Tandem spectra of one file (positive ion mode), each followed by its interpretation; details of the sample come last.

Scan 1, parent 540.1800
130.0497/61(C5H8NO3+) 250.0867/36 256.0791/31 260.0722/36 262.0890/36 281.1279/48(C17H17N2O2+) 300.0666/45 317.0927/33 331.1435/71(C21H19N2O2+) 333.1593/42(C21H21N2O2+) 349.1536/119(C21H21N2O3+ (C6H9NO4S lost)) 351.1329/65(C20H19N2O4+ (C7H11NO3S lost)) 359.1381/348(C22H19N2O3+ (C5H11NO4S lost)) 373.1361/110 377.1486/1000(C22H21N2O4+ (C5H9NO3S lost)) 389.1318/34 391.1479/107 409.1202/143 411.1368/52(C22H23N2O4S+ (C5H7NO3 lost)) 417.1258/45(C24H21N2O3S+ (C3H9NO4 lost)) 435.1364/65
Assignment: Ion C27H30N3O7S+, likely [M+H]+ of C27H29N3O7S; structure open. Retention time: 36.3 min.

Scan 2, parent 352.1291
77.9040/68 132.0439/99(C8H6NO+) 146.0879/65 160.9595/61 174.0550/222(C10H8NO2+ (C9H10N2O2 lost)) 192.0645/85(C10H10NO3+ (C9H8N2O lost)) 207.0720/77 207.0917/172(C14H11N2+ (C5H7NO4 lost)) 231.0913/215(C16H11N2+ (C3H7NO4 lost)) 232.0997/91 233.1069/660(C16H13N2+ (C3H5NO4 lost)) 248.0937/476 249.1023/116(C16H13N2O+ (C3H5NO3 lost)) 259.0859/1000(C17H11N2O+ (C2H7NO3 lost)) 263.1169/209(C17H15N2O+ (C2H3NO3 lost)) 264.1254/137 276.0878/55 276.1128/953(C17H14N3O+ (C2H4O3 lost)) 291.1114/525(C18H15N2O2+ (CH3NO2 lost)) 308.1387/824(C18H18N3O2+ (CO2 lost)) 320.1016/117(C18H14N3O3+ (CH4O lost)) 352.1265/118(C19H18N3O4+ (precursor))
Assignment: Composition C19H18N3O4+; not identified further. Retention time: 36.3 min.

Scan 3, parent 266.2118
62.0866/53 73.9529/62 81.0705/106(C6H9+ (C10H19NO2 lost)) 91.8769/102 95.0859/101(C7H11+ (C9H17NO2 lost)) 110.0601/100(C6H8NO+ (C10H20O lost)) 123.9291/60 133.1011/115(C10H13+ (C6H15NO2 lost)) 135.1167/99(C10H15+ (C6H13NO2 lost)) 149.1320/69(C11H17+ (C5H11NO2 lost)) 150.0910/86(C9H12NO+ (C7H16O lost)) 164.1069/118(C10H14NO+ (C6H14O lost)) 177.1158/68 177.1641/95(C13H21+ (C3H7NO2 lost)) 178.1226/81(C11H16NO+ (C5H12O lost)) 192.1375/82(C12H18NO+ (C4H10O lost)) 203.1788/92(C15H23+ (CH5NO2 lost)) 205.1952/107(C15H25+ (CH3NO2 lost)) 230.1897/95(C16H24N+ (2 H2O lost)) 248.2003/815(C16H26NO+ (H2O lost)) 258.7927/65 266.2108/1000(C16H28NO2+ (precursor))
Assignment: Ion C16H28NO2+, likely [M+H]+ of C16H27NO2; structure open. Retention time: 36.5 min.

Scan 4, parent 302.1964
60.0452/110(C2H6NO+) 71.0498/276(C4H7O+) 81.0704/145(C6H9+) 85.0261/65 95.0858/182(C7H11+) 106.0502/1000(C3H8NO3+ (C12H20O2 lost)) 109.1020/74(C8H13+ (C7H15NO5 lost)) 135.8786/72 161.1320/106(C12H17+ (C3H11NO5 lost)) 163.1443/84 179.1428/92(C12H19O+ (C3H9NO4 lost)) 192.7735/70 210.1848/170(C13H24NO+ (C2H4O4 lost)) 212.2010/67(C13H26NO+ (C2H2O4 lost)) 215.1630/121(C12H23O3+ (C3H5NO2 lost)) 220.1684/155(C14H22NO+ (CH6O4 lost)) 238.1798/708(C14H24NO2+ (CH2O2 + H2O lost)) 255.9899/82 266.1743/244(C15H24NO3+ (2 H2O lost))
Assignment: Ion C15H28NO5+, likely [M+H]+ of C15H27NO5; structure open. Retention time: 36.7 min.

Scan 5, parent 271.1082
211.0862/350(C13H11N2O+ (C2H4O2 lost)) 229.0966/562(C13H13N2O2+ (C2H2O lost)) 239.0807/66(C14H11N2O2+ (CH4O lost)) 257.0914/1000(C14H13N2O3+ (CH2 lost)) 271.1070/228(C15H15N2O3+ (precursor))
Assignment: Ion C15H15N2O3+, likely [M+H]+ of C15H14N2O3; structure open. Retention time: 36.8 min.
Structure candidates for C15H14N2O3 [M+H]+, most likely first: Sphecoline C, COC(=O)c1cc2c([nH]c3ccccc32)c(C(C)O)n1: 0.14 | COC(=O)c1cc2c([nH]c3ccccc32)c(CCO)n1 (in silico): 0.04 | other: 0.82

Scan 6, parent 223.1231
168.0804/284(C12H10N+ (C3H5N lost)) 181.0750/30 182.0956/65(C13H12N+ (C2H3N lost)) 183.1038/1000 196.1116/939(C14H14N+ (HCN lost)) 223.1223/333(C15H15N2+ (precursor))
Assignment: Ion C15H15N2+, likely [M+H]+ of C15H14N2; structure open. Retention time: 37.0 min.

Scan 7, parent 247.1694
71.0497/36 90.0645/33 93.0701/39 95.0494/36 95.0853/34 109.1013/40 119.0856/47(C9H11+ (C7H12O2 lost)) 131.0851/72(C10H11+ (C6H12O2 lost)) 135.0800/77(C9H11O+ (C7H12O lost)) 145.1004/56(C11H13+ (C5H10O2 lost)) 147.0800/117(C10H11O+ (C6H12O lost)) 171.1158/39 187.1479/115(C14H19+ (C2H4O2 lost)) 189.1269/1000(C13H17O+ (C3H6O lost)) 201.1634/43(C15H21+ (CH2O2 lost)) 205.1581/32 229.1586/60(C16H21O+ (H2O lost)) 247.1684/111(C16H23O2+ (precursor))
Assignment: Composition C16H23O2+; not identified further. Retention time: 37.1 min.

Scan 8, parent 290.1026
101.0234/52(C4H5O3+ (C11H11NO2 lost)) 144.0804/100(C10H10N+ (C5H6O5 lost)) 188.0705/63(C11H10NO2+ (C4H6O3 lost)) 244.0963/1000(C14H14NO3+ (CH2O2 lost)) 244.1327/457
Assignment: Ion C15H16NO5+, likely [M+H]+ of C15H15NO5; structure open. Retention time: 37.1 min.

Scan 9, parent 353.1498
55.9715/38 79.0222/40 80.0504/65(C5H6N+) 90.0973/41 91.8830/86 94.0291/148(C5H4NO+) 94.0655/131(C6H8N+) 119.1170/46 130.0647/138(C9H8N+) 142.0495/415(C6H8NO3+) 144.0807/71(C10H10N+) 161.9808/43 162.0551/67(C9H8NO2+ (C11H13NO2 lost)) 169.8908/59 172.0753/108(C11H10NO+ (C9H11NO3 lost)) 176.0699/237(C10H10NO2+ (C10H11NO2 lost)) 188.0705/97(C11H10NO2+ (C9H11NO2 lost)) 190.0856/258(C11H12NO2+ (C9H9NO2 lost)) 206.0811/197(C11H12NO3+ (C9H9NO lost)) 210.1119/1000(C11H16NO3+ (C9H5NO lost)) 218.0807/794(C12H12NO3+ (C8H9NO lost)) 236.0900/254(C12H14NO4+ (C8H7N lost)) 238.0854/201(C15H12NO2+ (C5H9NO2 lost)) 305.1269/269(C19H17N2O2+ (CH4O2 lost)) 317.1282/53(C20H17N2O2+ (2 H2O lost))
Assignment: Ion C20H21N2O4+, likely [M+H]+ of C20H20N2O4; structure open. Retention time: 37.2 min.

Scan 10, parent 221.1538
67.0549/35 79.0550/36 91.0544/44(C7H7+ (C7H14O2 lost)) 93.0702/45(C7H9+ (C7H12O2 lost)) 105.0702/51(C8H9+ (C6H12O2 lost)) 117.0700/67(C9H9+ (C5H12O2 lost)) 119.0857/78(C9H11+ (C5H10O2 lost)) 121.0643/38 129.0699/49 133.1008/116(C10H13+ (C4H8O2 lost)) 143.0850/187(C11H11+ (C3H10O2 lost)) 145.1008/1000(C11H13+ (C3H8O2 lost)) 157.1011/47(C12H13+ (C2H8O2 lost)) 159.1164/205(C12H15+ (C2H6O2 lost)) 161.1319/348(C12H17+ (C2H4O2 lost)) 163.1113/817(C11H15O+ (C3H6O lost)) 175.1481/79(C13H19+ (CH2O2 lost)) 185.1319/425(C14H17+ (2 H2O lost)) 193.1588/44(C13H21O+ (CO lost)) 203.1425/676(C14H19O+ (H2O lost)) 221.1529/222(C14H21O2+ (precursor))
Assignment: Ion C14H21O2+, likely [M+H]+ of C14H20O2; structure open. Retention time: 37.2 min.

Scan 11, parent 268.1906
71.0500/93(C4H7O+ (C11H19NO2 lost)) 81.0704/123(C6H9+ (C9H17NO3 lost)) 85.0651/87(C5H9O+ (C10H17NO2 lost)) 93.0705/104(C7H9+ (C8H17NO3 lost)) 95.0858/107(C7H11+ (C8H15NO3 lost)) 99.0809/98(C6H11O+ (C9H15NO2 lost)) 110.0601/146(C6H8NO+ (C9H18O2 lost)) 111.0442/176(C6H7O2+ (C9H19NO lost)) 131.0856/86(C10H11+ (C5H15NO3 lost)) 133.1008/175(C10H13+ (C5H13NO3 lost)) 138.0911/226(C8H12NO+ (C7H14O2 lost)) 145.1008/92(C11H13+ (C4H13NO3 lost)) 147.1167/89(C11H15+ (C4H11NO3 lost)) 157.1011/120(C12H13+ (C3H13NO3 lost)) 171.1163/126(C13H15+ (C2H11NO3 lost)) 173.1322/472(C13H17+ (C2H9NO3 lost)) 175.1114/133(C12H15O+ (C3H11NO2 lost)) 187.1478/186(C14H19+ (CH7NO3 lost)) 191.1428/179(C13H19O+ (C2H7NO2 lost)) 197.1320/184(C15H17+ (H9NO3 lost)) 205.1576/149(C14H21O+ (CH5NO2 lost)) 215.1427/567(C15H19O+ (2 H2O + NH3 lost)) 223.1685/145(C14H23O2+ (CH3NO lost)) 232.1689/369(C15H22NO+ (2 H2O lost)) 233.1531/1000(C15H21O2+ (H2O + NH3 lost)) 250.1796/710(C15H24NO2+ (H2O lost)) 251.1638/255(C15H23O3+ (NH3 lost)) 268.1885/188(C15H26NO3+ (precursor))
Assignment: Ion C15H26NO3+, likely [M+H]+ of C15H25NO3; structure open. Retention time: 37.3 min.

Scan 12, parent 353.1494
68.0023/50 70.9851/75 91.8779/62 94.0291/291(C5H4NO+) 129.1285/57 130.0650/237(C9H8N+) 144.0808/74(C10H10N+) 162.0542/75(C9H8NO2+ (C11H13NO2 lost)) 162.0909/92(C10H12NO+ (C10H9NO3 lost)) 170.0957/69(C12H12N+ (C8H9NO4 lost)) 172.0750/189(C11H10NO+ (C9H11NO3 lost)) 176.0700/284(C10H10NO2+ (C10H11NO2 lost)) 188.0710/68(C11H10NO2+ (C9H11NO2 lost)) 190.0861/398(C11H12NO2+ (C9H9NO2 lost)) 194.0811/411(C10H12NO3+ (C10H9NO lost)) 206.0801/318(C11H12NO3+ (C9H9NO lost)) 210.1118/190(C11H16NO3+ (C9H5NO lost)) 214.1614/56 218.0808/1000(C12H12NO3+ (C8H9NO lost)) 220.7758/78 236.0909/356(C12H14NO4+ (C8H7N lost)) 238.0853/309(C15H12NO2+ (C5H9NO2 lost)) 265.0962/206(C16H13N2O2+ (C4H8O2 lost)) 305.1277/336(C19H17N2O2+ (CH4O2 lost))
Assignment: Ion C20H21N2O4+, likely [M+H]+ of C20H20N2O4; structure open. Retention time: 37.6 min.

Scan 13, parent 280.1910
210.1847/130(C13H24NO+ (C3H2O2 lost)) 220.1695/61(C14H22NO+ (C2H4O2 lost)) 234.1839/33 238.1795/1000(C14H24NO2+ (C2H2O lost)) 262.1796/141(C16H24NO2+ (H2O lost)) 280.1898/127(C16H26NO3+ (precursor))
Assignment: Ion C16H26NO3+, likely [M+H]+ of C16H25NO3; structure open. Retention time: 37.8 min.

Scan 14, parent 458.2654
135.0551/116(C7H7N2O+) 167.0813/37 363.2056/41(C23H27N2O2+ (C2H9NO3 lost)) 391.2002/110(C24H27N2O3+ (CH9NO2 lost)) 409.2101/69(C24H29N2O4+ (CH7NO lost)) 441.2377/1000(C25H33N2O5+ (NH3 lost)) 458.2651/34(C25H36N3O5+ (precursor))
Assignment: Composition C25H36N3O5+; not identified further. Retention time: 37.9 min.

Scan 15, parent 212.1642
57.0709/156(C4H9+ (C8H13NO2 lost)) 67.0549/172(C5H7+ (C7H15NO2 lost)) 69.0708/282(C5H9+ (C7H13NO2 lost)) 70.0661/309(C4H8N+ (C8H14O2 lost)) 71.0692/163 81.0704/245(C6H9+ (C6H13NO2 lost)) 83.0863/443(C6H11+ (C6H11NO2 lost)) 86.0970/536(C5H12N+ (C7H10O2 lost)) 87.1005/369 93.0707/189(C7H9+ (C5H13NO2 lost)) 95.0861/133(C7H11+ (C5H11NO2 lost)) 97.1022/118(C7H13+ (C5H9NO2 lost)) 100.0766/137(C5H10NO+ (C7H12O lost)) 107.0857/179(C8H11+ (C4H11NO2 lost)) 111.0809/189(C7H11O+ (C5H11NO lost)) 114.0919/134(C6H12NO+ (C6H10O lost)) 121.1018/127(C9H13+ (C3H9NO2 lost)) 128.0276/109 139.1316/107 149.1321/746(C11H17+ (CH5NO2 lost)) 164.8399/119 166.1589/1000(C11H20N+ (CH2O2 lost)) 167.1431/368(C11H19O+ (CH3NO lost)) 171.1126/170 184.1532/206 184.1685/111(C11H22NO+ (CO lost)) 194.1538/161(C12H20NO+ (H2O lost)) 212.1652/989(C12H22NO2+ (precursor))
Assignment: Composition C12H22NO2+; not identified further. Retention time: 37.9 min.

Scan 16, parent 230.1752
69.0707/47(C5H9+ (C7H15NO3 lost)) 81.0705/62(C6H9+ (C6H15NO3 lost)) 83.0860/104(C6H11+ (C6H13NO3 lost)) 97.0652/47(C6H9O+ (C6H15NO2 lost)) 122.8732/33 128.1064/33 149.1323/285(C11H17+ (CH7NO3 lost)) 159.1168/53(C12H15+ (H9NO3 lost)) 166.1584/310(C11H20N+ (CH2O2 + H2O lost)) 167.1428/134(C11H19O+ (CH5NO2 lost)) 184.1695/114(C11H22NO+ (CH2O2 lost)) 193.8128/31 194.1538/50(C12H20NO+ (2 H2O lost)) 203.0260/33 212.1639/1000(C12H22NO2+ (H2O lost))
Assignment: Ion C12H24NO3+, likely [M+H]+ of C12H23NO3; structure open. Likely class: Fatty Acyls. Retention time: 37.9 min.
Structure candidates for C12H23NO3 [M+H]+, most likely first: 12-amino-12-oxododecanoic acid, NC(=O)CCCCCCCCCCC(=O)O (in silico): 0.21 | other: 0.79

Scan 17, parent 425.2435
82.9827/10 91.8857/9 93.0057/8 161.0708/12(C9H9N2O+) 175.0860/44(C10H11N2O+) 177.0655/193(C9H9N2O2+) 177.0900/11 275.0331/9 280.2781/9 296.1672/17 365.2213/57(C23H29N2O2+ (C2H4O2 lost)) 375.2042/28(C24H27N2O2+ (CH6O2 lost)) 379.2375/12(C24H31N2O2+ (CH2O2 lost)) 393.2163/106(C24H29N2O3+ (CH4O lost)) 407.2330/52(C25H31N2O3+ (H2O lost)) 425.2426/1000(C25H33N2O4+ (precursor))
Assignment: Composition C25H33N2O4+; not identified further. Retention time: 38.0 min.

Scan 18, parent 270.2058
67.0550/106(C5H7+) 79.0548/92(C6H7+ (C9H21NO3 lost)) 81.0704/557(C6H9+ (C9H19NO3 lost)) 93.0701/120(C7H9+ (C8H19NO3 lost)) 95.0859/1000(C7H11+ (C8H17NO3 lost)) 99.0807/121(C6H11O+ (C9H17NO2 lost)) 107.0858/91(C8H11+ (C7H17NO3 lost)) 110.0602/298(C6H8NO+ (C9H20O2 lost)) 111.0441/186(C6H7O2+ (C9H21NO lost)) 121.0647/202(C8H9O+ (C7H19NO2 lost)) 121.1009/169(C9H13+ (C6H15NO3 lost)) 133.1007/127(C10H13+ (C5H15NO3 lost)) 135.0803/72(C9H11O+ (C6H17NO2 lost)) 135.1164/96(C10H15+ (C5H13NO3 lost)) 137.1322/109(C10H17+ (C5H11NO3 lost)) 138.0910/495(C8H12NO+ (C7H16O2 lost)) 139.0750/137(C8H11O2+ (C7H17NO lost)) 152.1064/139(C9H14NO+ (C6H14O2 lost)) 153.0902/97(C9H13O2+ (C6H15NO lost)) 164.1073/189 173.1321/100(C13H17+ (C2H11NO3 lost)) 175.1478/619(C13H19+ (C2H9NO3 lost)) 189.1631/79(C14H21+ (CH7NO3 lost)) 199.1479/219(C15H19+ (H9NO3 lost)) 217.1579/360(C15H21O+ (2 H2O + NH3 lost)) 234.1846/897(C15H24NO+ (2 H2O lost)) 235.1687/440(C15H23O2+ (H2O + NH3 lost)) 252.1952/283(C15H26NO2+ (H2O lost))
Assignment: Composition C15H28NO3+; not identified further. Retention time: 38.4 min.

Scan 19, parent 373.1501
198.0657/293(C11H8N3O+ (C7H13NO4 lost)) 213.0531/77 232.0712/174(C11H10N3O3+ (C7H11NO2 lost)) 244.0700/32 260.0672/130(C12H10N3O4+ (C6H11NO lost)) 309.1327/39 312.0847/104(C17H14NO5+ (CH7N3 lost)) 327.1440/187(C17H19N4O3+ (CH2O2 lost)) 355.1390/1000(C18H19N4O4+ (H2O lost)) 373.1488/33(C18H21N4O5+ (precursor))
Assignment: Ion C18H21N4O5+, likely [M+H]+ of C18H20N4O5; structure open. Likely class: Carboxylic acids and derivatives. Retention time: 38.4 min.

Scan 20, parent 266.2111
57.0706/34 81.0704/69(C6H9+ (C10H19NO2 lost)) 95.0860/57(C7H11+ (C9H17NO2 lost)) 96.0450/42(C5H6NO+ (C11H22O lost)) 107.0856/38 108.0445/116(C6H6NO+ (C10H22O lost)) 109.1014/36 110.0602/69(C6H8NO+ (C10H20O lost)) 121.1010/30 135.1168/60(C10H15+ (C6H13NO2 lost)) 137.1319/45(C10H17+ (C6H11NO2 lost)) 147.1165/82(C11H15+ (C5H13NO2 lost)) 149.1320/50(C11H17+ (C5H11NO2 lost)) 164.1064/105(C10H14NO+ (C6H14O lost)) 178.1219/30 192.1379/99(C12H18NO+ (C4H10O lost)) 203.1794/137(C15H23+ (CH5NO2 lost)) 205.1943/104(C15H25+ (CH3NO2 lost)) 220.2046/50(C15H26N+ (CH2O2 lost)) 238.1803/93(C14H24NO2+ (C2H4 lost)) 248.2002/981(C16H26NO+ (H2O lost)) 266.2106/1000(C16H28NO2+ (precursor))
Assignment: Ion C16H28NO2+, likely [M+H]+ of C16H27NO2; structure open. Retention time: 38.7 min.

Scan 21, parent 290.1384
123.0839/49 141.1263/45 180.8726/39 188.0702/263(C11H10NO2+ (C5H10O2 lost)) 202.0860/105(C12H12NO2+ (C4H8O2 lost)) 244.1324/1000(C15H18NO2+ (CH2O2 lost)) 249.2037/65
Assignment: Ion C16H20NO4+, likely [M+H]+ of C16H19NO4; structure open. Retention time: 38.7 min.
Structure candidates for C16H19NO4 [M+H]+, most likely first: CC(C)CC(C(=O)O)N1C(=O)CC(c2ccccc2)C1=O: 0.13 | CCC(C)C(C(=O)O)N1C(=O)c2c(C)ccc(C)c2C1=O: 0.03 | other: 0.84

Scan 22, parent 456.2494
91.8830/83 134.9556/88 135.0546/67(C7H7N2O+) 150.0358/65 216.2659/68 265.0968/76(C16H13N2O2+ (C9H21NO3 lost)) 265.8774/67 407.1940/339(C24H27N2O4+ (CH7NO lost)) 420.1919/79 439.2224/1000(C25H31N2O5+ (NH3 lost)) 456.2490/98(C25H34N3O5+ (precursor))
Assignment: Composition C25H34N3O5+; not identified further. Retention time: 39.2 min.
Structure candidates for C25H30N2O5 [M+NH4]+, most likely first: CCOc1ccc(-n2c(C)cc(C=C3C(=O)N(CCOC)C(C)=C3C(=O)OC)c2C)cc1: 0.11 | other: 0.89

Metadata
Source: Streptomyces coelicolor
Acquired on: Diones UltiMate 3000
Preparation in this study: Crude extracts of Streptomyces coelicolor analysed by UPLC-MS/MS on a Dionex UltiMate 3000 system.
Project: Streptomyces data August 2019
